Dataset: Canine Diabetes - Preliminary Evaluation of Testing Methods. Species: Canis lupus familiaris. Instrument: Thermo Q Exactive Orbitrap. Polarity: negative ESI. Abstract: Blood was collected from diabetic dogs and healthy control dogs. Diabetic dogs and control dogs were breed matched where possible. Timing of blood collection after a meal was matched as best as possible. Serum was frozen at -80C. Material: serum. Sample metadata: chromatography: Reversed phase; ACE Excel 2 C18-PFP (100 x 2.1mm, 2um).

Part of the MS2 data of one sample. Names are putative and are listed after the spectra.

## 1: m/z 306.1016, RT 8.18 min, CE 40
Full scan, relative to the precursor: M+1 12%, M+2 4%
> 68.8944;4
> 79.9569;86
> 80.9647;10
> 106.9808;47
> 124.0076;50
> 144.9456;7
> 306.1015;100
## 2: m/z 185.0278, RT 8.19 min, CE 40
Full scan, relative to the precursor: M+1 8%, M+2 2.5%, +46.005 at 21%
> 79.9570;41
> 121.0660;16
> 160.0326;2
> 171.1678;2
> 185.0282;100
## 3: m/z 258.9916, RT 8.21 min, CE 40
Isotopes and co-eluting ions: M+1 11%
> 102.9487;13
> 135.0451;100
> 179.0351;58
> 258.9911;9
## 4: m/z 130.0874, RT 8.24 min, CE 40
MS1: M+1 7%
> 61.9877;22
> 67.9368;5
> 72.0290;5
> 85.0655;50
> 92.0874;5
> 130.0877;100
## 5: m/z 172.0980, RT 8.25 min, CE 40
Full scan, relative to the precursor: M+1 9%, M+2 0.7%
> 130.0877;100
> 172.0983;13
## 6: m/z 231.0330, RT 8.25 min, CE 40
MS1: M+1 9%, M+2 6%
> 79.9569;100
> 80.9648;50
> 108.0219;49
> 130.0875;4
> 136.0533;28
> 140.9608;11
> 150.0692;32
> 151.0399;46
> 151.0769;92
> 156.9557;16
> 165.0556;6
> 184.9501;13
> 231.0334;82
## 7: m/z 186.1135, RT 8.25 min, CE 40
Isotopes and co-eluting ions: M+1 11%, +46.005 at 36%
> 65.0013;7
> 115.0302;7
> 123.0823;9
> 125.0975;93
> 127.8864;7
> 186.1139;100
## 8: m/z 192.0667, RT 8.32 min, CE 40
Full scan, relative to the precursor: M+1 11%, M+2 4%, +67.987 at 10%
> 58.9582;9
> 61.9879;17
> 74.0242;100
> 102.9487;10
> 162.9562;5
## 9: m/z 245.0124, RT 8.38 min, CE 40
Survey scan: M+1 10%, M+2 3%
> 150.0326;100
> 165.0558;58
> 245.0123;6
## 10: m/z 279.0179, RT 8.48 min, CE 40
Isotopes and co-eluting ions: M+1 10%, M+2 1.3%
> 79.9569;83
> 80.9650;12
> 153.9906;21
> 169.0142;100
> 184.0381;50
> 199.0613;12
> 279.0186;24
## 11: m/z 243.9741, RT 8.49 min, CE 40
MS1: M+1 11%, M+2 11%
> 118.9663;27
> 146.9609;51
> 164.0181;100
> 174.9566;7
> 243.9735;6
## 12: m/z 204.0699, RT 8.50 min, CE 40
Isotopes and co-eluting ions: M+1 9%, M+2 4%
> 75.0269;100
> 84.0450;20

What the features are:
1 (306.1016): C12H20NO6S-; most likely C12H21NO6S as [M-H]-. No structure assigned.
Fragment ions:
  m/z 80.9647 HO3S-
  m/z 106.9808 C2H3O3S-
  m/z 124.0076 C2H6NO3S-
  m/z 306.1015 C12H20NO6S- (precursor)
2 (185.0278): C8H9O3S-; most likely C8H10O3S as [M-H]-. No structure assigned.
Fragment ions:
  m/z 121.0660 C8H9O-
  m/z 185.0282 C8H9O3S- (precursor)
Possible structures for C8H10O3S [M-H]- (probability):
  4-ethylphenylsulfonic acid, CCc1ccc(S(=O)(=O)O)cc1: 30%
  3,4-dimethylbenzenesulfonic acid, Cc1ccc(S(=O)(=O)O)cc1C: 24%
  2,4-Dimethylbenzenesulfonic acid, Cc1ccc(S(=O)(=O)O)c(C)c1: 9%
  something else: 37%
3 (258.9916): C9H7O7S-; most likely C9H8O7S as [M-H]-. No structure assigned. Likely class: Cinnamic acids and derivatives.
Fragment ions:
  m/z 135.0451 C8H7O2-
  m/z 179.0351 C9H7O4-
  m/z 258.9911 C9H7O7S- (precursor)
Possible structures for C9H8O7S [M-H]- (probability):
  caffeic acid 3-sulfate, O=C(O)C=Cc1ccc(O)c(OS(=O)(=O)O)c1: 12%
  Caffeic acid 4-O-sulfate, O=C(O)C=Cc1ccc(OS(=O)(=O)O)c(O)c1: 11%
  something else: 77%
4 (130.0874): The ion is C6H12NO2-. (p = 1.00).
Fragment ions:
  m/z 85.0655 C5H9O-
  m/z 130.0877 C6H12NO2- (precursor)
5 (172.0980): C8H14NO3-; most likely C8H15NO3 as [M-H]-. No structure assigned.
Fragment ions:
  m/z 130.0877 C6H12NO2-
  m/z 172.0983 C8H14NO3- (precursor)
Possible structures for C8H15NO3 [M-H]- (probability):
  N-acetyl-l-leucine, CC(=O)NC(CC(C)C)C(=O)O: 31%
  N-Acetyl-allo-isoleucine, CCC(C)C(NC(C)=O)C(=O)O: 7%
  N-acetyl-d-norleucine, CCCCC(NC(C)=O)C(=O)O: 4%
  something else: 58%
6 (231.0330): C9H11O5S-; most likely C9H12O5S as [M-H]-. No structure assigned. (p = 0.99).
Fragment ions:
  m/z 80.9648 HO3S-
  m/z 108.0219 C6H4O2-•
  m/z 136.0533 C8H8O2-•
  m/z 150.0692 C9H10O2-•
  m/z 151.0399 C8H7O3-
  m/z 151.0769 C9H11O2-
  m/z 165.0556 C9H9O3-
  m/z 231.0334 C9H11O5S- (precursor)
7 (186.1135): C9H16NO3-; most likely C9H17NO3 as [M-H]-. No structure assigned.
Fragment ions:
  m/z 123.0823 C8H11O-
  m/z 125.0975 C8H13O-
  m/z 186.1139 C9H16NO3- (precursor)
Possible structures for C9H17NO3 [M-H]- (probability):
  2-Amino-8-oxononanoic acid, CC(=O)CCCCCC(N)C(=O)O: 14%
  9-amino-9-oxononanoic acid, NC(=O)CCCCCCCC(=O)O: 4%
  something else: 82%
8 (192.0667): The ion is C10H10NO3-.
Fragment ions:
  m/z 74.0242 C2H4NO2-
9 (245.0124): C9H9O6S-; most likely C9H10O6S as [M-H]-. No structure assigned.
Fragment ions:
  m/z 150.0326 C8H6O3-•
  m/z 165.0558 C9H9O3-
  m/z 245.0123 C9H9O6S- (precursor)
Possible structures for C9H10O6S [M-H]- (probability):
  COc1cc(C(C)=O)ccc1OS(=O)(=O)O (in silico): 13%
  Paeonol sulfate, COc1ccc(C(C)=O)c(OS(=O)(=O)O)c1: 5%
  something else: 82%
10 (279.0179): C9H11O8S-; most likely C9H12O8S as [M-H]-. No structure assigned. Likely class: Organic sulfuric acids and derivatives. (p = 0.99).
Fragment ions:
  m/z 80.9650 HO3S-
  m/z 169.0142 C7H5O5-
  m/z 184.0381 C8H8O5-•
  m/z 199.0613 C9H11O5-
  m/z 279.0186 C9H11O8S- (precursor)
11 (243.9741): C8H6NO4S2-; most likely C8H7NO4S2 as [M-H]-. No structure assigned. Likely class: Organic sulfuric acids and derivatives.
Fragment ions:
  m/z 164.0181 C8H6NOS-
  m/z 243.9735 C8H6NO4S2- (precursor)
12 (204.0699): The ion is C8H14NO3S-. (p = 1.00).
Fragment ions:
  m/z 75.0269 C3H7S-
  m/z 84.0450 C4H6NO-
